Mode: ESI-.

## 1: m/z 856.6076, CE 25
  96.968 530
  112.985 1050
  168.043 678 "C4H11NO4P-"
  181.051 387
  189.221 432
  255.233 1328 "C16H31O2-"
  279.233 6801 "C18H31O2-"
  281.249 9999 "C18H33O2-"
  283.264 1481 "C18H35O2-"
  305.249 4033 "C20H33O2-"
  307.265 7441 "C20H35O2-"
  309.280 2308 "C20H37O2-"
  333.281 695
  506.329 550
  550.988 392
  579.857 391
  746.764 491
  796.587 6762 "C45H83NO8P-"
Head-group and chain ions give phosphatidylcholine: PC 18:1_20:2, C46H86NO8P, [M+HCOO]-. Double-bond positions are not determined. Eluted at 9.9 min.

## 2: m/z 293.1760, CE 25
  193.159 420 "C13H21O-"
  196.205 200
  220.146 1926 "C14H20O2-•"
  221.133 398
  221.154 7118 "C14H21O2-"
  228.084 228
  228.241 212
  236.105 9999 "C13H16O4-•"
  249.186 493 "C16H25O2-"
  293.176 2085 "C17H25O4- (precursor)"
Composition C17H25O4-; not identified further. Eluted at 9.8 min.

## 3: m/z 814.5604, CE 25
  78.957 1758
  96.958 1493
  152.995 3711
  277.216 752
  279.233 3313 "C18H31O2-"
  281.249 3474 "C18H33O2-"
  283.264 4748 "C18H35O2-"
  305.249 9999 "C20H33O2-"
  307.265 1549 "C20H35O2-"
  309.281 2157 "C20H37O2-"
  419.258 1793
  437.266 1193 "C21H42O7P-"
  445.273 1954 "C23H42O6P-"
  466.330 1321 "C23H49NO6P-"
  589.619 731
  727.530 5405 "C41H76O8P-"
  754.574 5483
  814.561 951 "C44H81NO10P- (precursor)"
[M-H]- of PS 38:2, C44H82NO10P. Eluted at 9.7 min.

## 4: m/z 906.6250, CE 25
  112.984 6703
  181.140 1490
  225.044 1564 "C13H7NO3-•"
  281.249 9999 "C18H33O2-"
  309.279 4575 "C20H37O2-"
  329.249 6923 "C22H33O2-"
  357.280 6059 "C24H37O2-"
  365.024 1809
  637.743 1719
  763.645 1977 "C47H87O7-"
  846.603 7177 "C49H85NO8P-"
  861.865 1639
Fragments are those of a phosphatidylcholine. Mass fits PC 42:6, C50H88NO8P, as [M+HCOO]-. Only the total of carbons and double bonds is known. Eluted at 9.7 min.

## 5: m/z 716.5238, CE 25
  140.011 348
  227.201 291
  255.233 9999 "C16H31O2-"
  281.249 7875 "C18H33O2-"
  452.279 242
  478.295 346
  716.524 2001 "C39H75NO8P- (precursor)"
Level 3: PE 16:0_18:1 | C39H76NO8P | [M-H]-. Eluted at 9.7 min.

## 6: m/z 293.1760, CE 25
  193.160 812 "C13H21O-"
  220.146 1854 "C14H20O2-•"
  221.154 7690 "C14H21O2-"
  236.105 9999 "C13H16O4-•"
  249.185 489 "C16H25O2-"
  264.963 243
  269.136 252
  293.176 1793 "C17H25O4- (precursor)"
Composition C17H25O4-; not identified further. Eluted at 9.7 min.

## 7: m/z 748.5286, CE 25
  98.022 409
  171.194 453
  178.092 384
  189.854 430
  203.183 484
  221.748 402
  257.227 2063 "C19H29-"
  285.255 389
  298.024 402
  301.218 9999 "C20H29O2-"
  303.233 1438 "C20H31O2-"
  329.249 1136 "C22H33O2-"
  342.211 476
  446.304 692 "C23H45NO5P-"
  464.315 1667 "C23H47NO6P-"
  688.539 514
  748.529 2871 "C43H75NO7P- (precursor)"
Likely formula C43H76NO7P ([M-H]-, ion C43H75NO7P-). Likely class: Glycerophospholipids. Eluted at 9.8 min.

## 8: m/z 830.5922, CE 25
  168.043 277
  224.068 201
  255.233 411 "C16H31O2-"
  279.233 3974 "C18H31O2-"
  281.249 9999 "C18H33O2-"
  283.264 1350 "C18H35O2-"
  307.265 415 "C20H35O2-"
  506.326 396
  508.339 225
  770.570 3867 "C43H81NO8P-"
Lipid: PC 18:1_18:1 (C44H84NO8P, [M+HCOO]-). Double-bond positions are not determined. Eluted at 9.9 min.

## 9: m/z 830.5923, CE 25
  281.249 9999 "C18H33O2-"
  506.324 403 "C25H49NO7P-"
  770.570 2610 "C43H81NO8P-"
Fragments are those of a phosphatidylcholine. Mass fits PC 18:1_18:1, C44H84NO8P, as [M+HCOO]-. Eluted at 9.7 min.

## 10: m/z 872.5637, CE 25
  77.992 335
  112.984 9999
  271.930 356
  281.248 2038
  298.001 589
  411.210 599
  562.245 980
Not annotated. Eluted at 9.9 min.

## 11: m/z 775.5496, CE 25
  152.995 1069 "C3H6O5P-"
  171.006 423 "C3H8O6P-"
  255.235 285
  281.249 9999 "C18H33O2-"
  283.264 5341 "C18H35O2-"
  301.218 365
  302.222 265
  311.274 601 "C23H35-"
  355.264 2240 "C24H35O2-"
  356.267 3073
  403.813 266
  418.271 272
  419.267 263
  436.284 363
  437.285 461
  493.288 259
  715.580 1104
  775.550 6669 "C42H80O10P- (precursor)"
[M-H]- of PG 18:0_18:1, C42H81O10P (rule-based lipid annotation). Chain lengths come from the fragments; sn-positions and double-bond positions are open. Eluted at 9.6 min.

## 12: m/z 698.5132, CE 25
  77.875 496
  123.919 659
  253.216 1380 "C16H29O2-"
  279.205 699
  279.233 9999 "C18H31O2-"
  365.198 566
  436.282 1045 "C21H43NO6P-"
  698.511 1554 "C39H73NO7P- (precursor)"
Likely formula C39H74NO7P ([M-H]-, ion C39H73NO7P-). Likely class: Glycerophospholipids. Eluted at 9.7 min.

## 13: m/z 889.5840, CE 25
  102.955 9008
  129.975 1472
  152.995 1410 "C3H6O5P-"
  241.012 3481 "C6H10O8P-"
  283.264 5219 "C18H35O2-"
  307.265 5829 "C20H35O2-"
  382.333 1389
  419.259 2178 "C28H35O3-"
  442.239 1445
  581.308 1822 "C27H50O11P-"
  889.581 9999 "C47H86O13P- (precursor)"
Level 3: PI 18:0_20:2 | C47H87O13P | [M-H]-. Chain lengths come from the fragments; sn-positions and double-bond positions are open. Eluted at 9.7 min.

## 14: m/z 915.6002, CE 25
  129.975 2106
  147.031 852
  152.063 798 "C12H8-•"
  152.995 1636 "C3H6O5P-"
  241.012 2400 "C6H10O8P-"
  283.263 1693
  333.280 1221 "C22H37O2-"
  456.403 971
  581.313 1055
  915.600 9999 "C49H88O13P- (precursor)"
phosphatidylinositol; PI 18:0_22:3; C49H89O13P; [M-H]-. Eluted at 9.6 min.

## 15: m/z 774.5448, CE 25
  140.011 416 "C2H7NO4P-"
  177.165 325
  196.038 360
  229.196 797 "C17H25-"
  283.243 4431 "C21H31-"
  283.273 242
  327.233 9999 "C22H31O2-"
  446.304 1262 "C23H45NO5P-"
  464.315 3149 "C23H47NO6P-"
  774.545 2827 "C45H77NO7P- (precursor)"
Likely formula C45H78NO7P ([M-H]-, ion C45H77NO7P-). Likely class: Glycerophospholipids. Eluted at 10.0 min.

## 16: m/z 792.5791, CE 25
  77.872 252
  151.057 257
  165.041 279
  168.042 384
  224.068 290
  241.217 687 "C15H29O2-"
  255.233 5781 "C16H31O2-"
  269.248 8095 "C17H33O2-"
  283.267 384
  305.249 9999 "C20H33O2-"
  331.264 651 "C22H35O2-"
  343.952 370
  357.278 424
  418.273 311
  436.281 903
  480.309 684 "C23H47NO7P-"
  724.529 3706 "C41H75NO7P-"
  732.556 4311 "C40H79NO8P-"
Fragments are those of a phosphatidylcholine. Mass fits PC 16:0_17:0, C41H82NO8P, as [M+HCOO]-. Eluted at 9.7 min.

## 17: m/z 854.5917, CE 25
  82.983 298
  169.984 304
  210.984 312
  255.233 367
  259.242 427
  281.249 579 "C18H33O2-"
  283.264 4189 "C18H35O2-"
  303.197 370
  303.204 208
  303.233 9999 "C20H31O2-"
  305.249 646 "C20H33O2-"
  330.731 362
  438.028 315
  499.525 316
  508.341 590 "C25H51NO7P-"
  543.400 303
  794.572 3906 "C45H81NO8P-"
Head-group and chain ions give phosphatidylcholine: PC 18:0_20:4, C46H84NO8P, [M+HCOO]-. Double-bond positions are not determined. Eluted at 9.7 min.

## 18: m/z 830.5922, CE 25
  168.042 387
  224.069 252
  255.233 283
  279.233 6000 "C18H31O2-"
  281.249 9999 "C18H33O2-"
  283.264 1853 "C18H35O2-"
  307.264 296
  506.325 405 "C25H49NO7P-"
  508.340 319
  770.571 4426 "C43H81NO8P-"
[M+HCOO]- of PC 18:1_18:1, C44H84NO8P (rule-based lipid annotation). Eluted at 9.8 min.

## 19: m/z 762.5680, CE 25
  77.026 233
  78.062 384
  227.201 302
  253.217 700 "C16H29O2-"
  255.233 9999 "C16H31O2-"
  255.260 504
  283.263 272
  303.233 477 "C20H31O2-"
  329.249 3193 "C22H33O2-"
  421.028 211
  446.304 366
  450.298 468 "C22H45NO6P-"
  464.313 627
  524.023 216
  580.597 383
  580.679 432
  595.272 233
  702.545 4155 "C39H77NO7P-"
Composition C41H81NO9P-; not identified further. Likely class: Glycerophospholipids. Eluted at 9.9 min.

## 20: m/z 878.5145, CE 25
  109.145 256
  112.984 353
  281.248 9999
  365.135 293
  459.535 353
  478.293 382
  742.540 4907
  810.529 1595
No confident match or formula. Eluted at 9.8 min.

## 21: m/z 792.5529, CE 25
  137.992 460
  140.011 701 "C2H7NO4P-"
  241.218 3549 "C15H29O2-"
  255.233 9999 "C16H31O2-"
  269.249 5073 "C17H33O2-"
  283.265 6005 "C18H35O2-"
  303.233 2275 "C20H31O2-"
  305.248 1093 "C20H33O2-"
  309.280 1044 "C20H37O2-"
  329.249 6869 "C22H33O2-"
  392.677 558
  480.310 656 "C23H47NO7P-"
  494.328 743
  580.608 671
  580.688 711
  666.970 468
  732.555 4814
  792.558 1753 "C45H79NO8P- (precursor)"
Likely formula C45H80NO8P ([M-H]-, ion C45H79NO8P-). Likely class: Glycerophospholipids. Eluted at 10.0 min.

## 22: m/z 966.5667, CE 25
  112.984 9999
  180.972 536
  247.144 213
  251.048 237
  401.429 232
Unassigned. Eluted at 9.7 min.

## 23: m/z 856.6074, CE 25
  96.958 453
  96.968 225
  136.945 228
  168.042 414 "C4H11NO4P-"
  224.070 259
  279.233 9999 "C18H31O2-"
  281.249 8637 "C18H33O2-"
  281.280 342
  307.265 6420 "C20H35O2-"
  309.280 3242 "C20H37O2-"
  401.026 241
  532.342 298
  534.357 397
  796.585 6747 "C45H83NO8P-"
Lipid: PC 38:3 (C46H86NO8P, [M+HCOO]-). Only the total of carbons and double bonds is known. Eluted at 9.8 min.

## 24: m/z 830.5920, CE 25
  112.984 812
  168.042 203
  253.217 254
  255.233 263
  279.233 3335 "C18H31O2-"
  281.249 9999 "C18H33O2-"
  283.265 991 "C18H35O2-"
  307.264 382
  506.325 482 "C25H49NO7P-"
  770.570 3337 "C43H81NO8P-"
Level 3: PC 18:1_18:1 | C44H84NO8P | [M+HCOO]-. Eluted at 10.0 min.

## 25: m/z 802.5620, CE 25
  78.957 1795
  88.098 851
  123.869 909
  152.995 3471 "C3H6O5P-"
  206.129 929
  223.950 891
  255.234 1479 "C16H31O2-"
  267.233 5756 "C17H31O2-"
  279.233 2964 "C18H31O2-"
  281.249 9999 "C18H33O2-"
  283.265 8642 "C18H35O2-"
  419.257 6215 "C21H40O6P-"
  437.267 3486 "C21H42O7P-"
  701.512 6210 "C39H74O8P-"
  742.569 4123
  763.116 1017
  789.045 1222
  802.561 2323 "C43H81NO10P- (precursor)"
Likely formula C43H82NO10P ([M-H]-, ion C43H81NO10P-). Likely class: Glycerophospholipids. Eluted at 9.7 min.
Candidates for C43H82NO10P [M-H]-, with the chance of each: CCCCCCCCC=CCCCCCCCC(=O)OC(COC(=O)CCCCCCCCCCCCCCCCC)COP(=O)(O)OCCNCC(=O)O, p=0.30 | CCCCCCCCC=CCCCCCCCC(=O)OC(COC(=O)CCCCCCCCCCCCCCCCC)COP(=O)(O)OCC(NC)C(=O)O, p=0.04 | PT(18:0/18:1(9Z)), CCCCCCCCC=CCCCCCCCC(=O)OC(COC(=O)CCCCCCCCCCCCCCCCC)COP(=O)(O)OC(C)C(N)C(=O)O, p=0.03 | none of these, p=0.63

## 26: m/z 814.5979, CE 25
  88.059 529
  157.823 569
  273.995 614
  281.249 9999 "C18H33O2-"
  283.265 684 "C18H35O2-"
  305.249 4419 "C20H33O2-"
  309.279 785 "C20H37O2-"
  450.813 626
  727.532 884
  754.575 5278 "C43H81NO7P-"
Likely formula C44H84NO7P ([M+HCOO]-, ion C45H85NO9P-). Likely class: Glycerophospholipids. Eluted at 10.0 min.

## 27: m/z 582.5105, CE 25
  75.919 689
  234.766 741
  237.223 957 "C16H29O-"
  263.238 909 "C18H31O-"
  280.265 1805 "C18H34NO-"
  299.325 836
  442.247 856
  464.515 838
  506.496 1113
  536.504 9999 "C34H66NO3-"
Composition C35H68NO5-; not identified further. Likely class: Sphingolipids. Eluted at 9.6 min.

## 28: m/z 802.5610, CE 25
  78.957 3059
  152.994 5019
  267.232 1964
  279.233 8017 "C18H31O2-"
  281.248 9999 "C18H33O2-"
  283.265 7719 "C18H35O2-"
  295.265 1599 "C19H35O2-"
  297.280 2898 "C19H37O2-"
  366.287 1009
  419.257 4555 "C21H40O6P-"
  431.257 1081 "C22H40O6P-"
  433.279 1352
  437.267 1767 "C21H42O7P-"
  701.506 1543
  715.527 6142 "C40H76O8P-"
  742.552 2246 "C42H79O8P-•"
  772.909 1089
PS 37:1, C43H82NO10P, [M-H]-; phosphatidylserine by its class-specific fragments. Eluted at 10.0 min.

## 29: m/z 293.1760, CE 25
  193.160 810 "C13H21O-"
  220.147 1816 "C14H20O2-•"
  221.154 8544 "C14H21O2-"
  236.105 9999 "C13H16O4-•"
  249.186 428 "C16H25O2-"
  293.176 1814 "C17H25O4- (precursor)"
Composition C17H25O4-; not identified further. Eluted at 9.9 min.

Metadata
Acquired on: Thermo Q Exactive Orbitrap
Preparation in this study: Cell pellets extracted with methanol-chloroform, organic phase dried and reconstituted in 50% isopropanol/acetonitrile; reversed-phase C18 UPLC (CSH), Q Exactive Orbitrap, DDA, positive and negative modes.
Run type: pooled QC
Method: negative ion mode
This injection: chromatography: Reversed phase; ACQUITY UPLC CSH C18 (150 x 2.1mm,1.7um); sample source: Renal cancer cells (RCC4) Factor Value[Ion
Data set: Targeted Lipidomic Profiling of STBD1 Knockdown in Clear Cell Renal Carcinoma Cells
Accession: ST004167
